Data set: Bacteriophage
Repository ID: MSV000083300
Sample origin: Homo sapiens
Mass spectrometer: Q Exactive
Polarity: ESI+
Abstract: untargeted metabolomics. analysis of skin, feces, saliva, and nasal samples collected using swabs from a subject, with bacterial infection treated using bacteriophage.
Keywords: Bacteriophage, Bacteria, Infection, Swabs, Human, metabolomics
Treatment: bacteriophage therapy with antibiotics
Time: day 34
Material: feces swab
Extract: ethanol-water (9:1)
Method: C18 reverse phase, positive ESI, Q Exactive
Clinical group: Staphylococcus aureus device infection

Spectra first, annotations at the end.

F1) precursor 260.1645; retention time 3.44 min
> {107.049, 3} (C7H7O+)
> {110.060, 1} (C6H8NO+)
> {114.128, 3} (C7H16N+)
> {119.049, 1} (C8H7O+)
> {122.096, 3} (C8H12N+)
> {140.107, 23} (C8H14NO+)
> {147.044, 27} (C9H7O2+)
> {154.123, 4} (C9H16NO+)
> {260.165, 100} (C16H22NO2+ (precursor))
F2) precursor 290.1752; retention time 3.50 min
> {114.128, 4} (C7H16N+)
> {122.096, 6} (C8H12N+)
> {137.060, 6} (C8H9O2+)
> {140.107, 35} (C8H14NO+)
> {145.028, 13} (C9H5O2+)
> {154.123, 2} (C9H16NO+)
> {177.055, 47} (C10H9O3+)
> {290.175, 100} (C17H24NO3+ (precursor))
F3) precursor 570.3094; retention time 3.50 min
> {70.066, 33} (C4H8N+)
> {89.060, 8}
> {107.086, 8} (C8H11+)
> {121.065, 23} (C8H9O+)
> {145.101, 8} (C11H13+)
> {161.096, 13} (C11H13O+)
> {161.133, 52} (C12H17+)
> {165.091, 10} (C10H13O2+)
> {255.211, 48} (C19H27+)
> {273.222, 12} (C19H29O+)
> {353.178, 47} (C19H29O4S+)
> {365.285, 17} (C26H37O+)
> {394.311, 27} (C27H40NO+)
> {412.322, 95} (C27H42NO2+)
> {430.333, 39} (C27H44NO3+)
> {454.332, 7}
> {463.252, 20} (C26H39O5S+)
> {472.341, 16}
> {490.355, 9}
> {492.280, 15}
> {510.289, 100} (C27H44NO6S+)
> {570.310, 69} (C29H48NO8S+ (precursor))
F4) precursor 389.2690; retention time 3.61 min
> {81.070, 14}
> {107.086, 16} (C8H11+)
> {131.086, 14} (C10H11+)
> {133.101, 13} (C10H13+)
> {145.101, 20} (C11H13+)
> {147.117, 18} (C11H15+)
> {157.101, 14} (C12H13+)
> {159.117, 18} (C12H15+)
> {161.133, 13} (C12H17+)
> {197.133, 29} (C15H17+)
> {199.148, 18} (C15H19+)
> {211.148, 14} (C16H19+)
> {213.164, 13} (C16H21+)
> {243.138, 29} (C16H19O2+)
> {295.206, 14} (C21H27O+)
> {307.242, 58} (C23H31+)
> {317.227, 20} (C24H29+)
> {325.253, 25} (C23H33O+)
> {335.237, 48} (C24H31O+)
> {353.248, 100} (C24H33O2+)
> {371.258, 32} (C24H35O3+)
> {389.269, 22} (C24H37O4+ (precursor))
F5) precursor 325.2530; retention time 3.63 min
> {81.070, 12} (C6H9+)
> {93.070, 11} (C7H9+)
> {95.086, 16} (C7H11+)
> {105.070, 10} (C8H9+)
> {107.086, 20} (C8H11+)
> {109.101, 12} (C8H13+)
> {119.085, 8} (C9H11+)
> {121.101, 9} (C9H13+)
> {143.085, 9} (C11H11+)
> {145.101, 10} (C11H13+)
> {147.117, 16} (C11H15+)
> {149.133, 26} (C11H17+)
> {159.117, 9} (C12H15+)
> {161.132, 12} (C12H17+)
> {197.133, 19} (C15H17+)
> {199.148, 15} (C15H19+)
> {211.149, 8} (C16H19+)
> {213.165, 10}
> {289.182, 13}
> {307.188, 11}
> {307.242, 67} (C23H31+)
> {325.253, 100} (C23H33O+ (precursor))

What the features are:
F1 (260.1645): Ion formula C16H22NO2+; adduct and structure open.
F2 (290.1752): Ion formula C17H24NO3+; adduct and structure open. Likely class: Cinnamic acids and derivatives. Confidence 1.00.
F3 (570.3094): Ion C29H48NO8S+, likely [M+H]+ of C29H47NO8S; structure open. Likely class: Steroids and steroid derivatives. Confidence 0.94.
F4 (389.2690): Neutral formula C24H38O5 ([M+H-H2O]+); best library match 3-alpha-7-beta-12-keto, SMILES C12(C)C(=O)CC3C(C(O)CC4CC(O)CCC43C)C1CCC2C(C)CCC(=O)O. Class: Lipids and lipid-like molecules > Steroids and steroid derivatives.
F5 (325.2530): Ion formula C23H33O+; adduct and structure open. Possibly an in-source product of F4.
